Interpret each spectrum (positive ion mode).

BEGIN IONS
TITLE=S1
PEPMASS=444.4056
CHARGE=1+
186.1247 25
185.1167 100 C10H17O3+
149.0985 3
149.0264 11
149.0151 7
149.0077 5
140.1142 6
139.1167 13
139.1058 9
121.1032 18
END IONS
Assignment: C26H54NO4+; most likely C26H50O4 as [M+NH4]+. No structure assigned. Class: Fatty Acyls. tR 3.9 min. Collision energy 20.
Ranked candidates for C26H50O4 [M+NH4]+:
- bis (2ethylhexyl) sebacate, CCCCC(CC)COC(=O)CCCCCCCCC(=O)OCC(CC)CCCC, p=11%
- none of these, p=89%

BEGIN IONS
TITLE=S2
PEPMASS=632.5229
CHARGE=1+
597.4824 49
338.2774 13
337.2731 100 C21H37O3+
336.2617 16
335.2596 85 C21H35O3+
317.3558 17
317.2513 23
261.2230 20
124.1100 13
121.0950 14
END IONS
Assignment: C39H70NO5+; most likely C39H66O5 as [M+NH4]+. No structure assigned. tR 4.7 min. Collision energy 20.

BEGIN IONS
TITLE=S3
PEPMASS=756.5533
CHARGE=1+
756.5511 13 precursor
185.0819 3
185.0697 4
184.0749 100 C12H10NO+
END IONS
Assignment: C42H79NO8P+; most likely C42H78NO8P as [M+H]+. No structure assigned. tR 4.0 min. Collision energy 20.

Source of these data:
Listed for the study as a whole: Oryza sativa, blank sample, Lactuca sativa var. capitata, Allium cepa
Instrument: Waters Xevo G2 Q-Tof
Sample metadata: biomaterial provider: National BioResource Project; tissue: caryopsis; strain: W1866
Study: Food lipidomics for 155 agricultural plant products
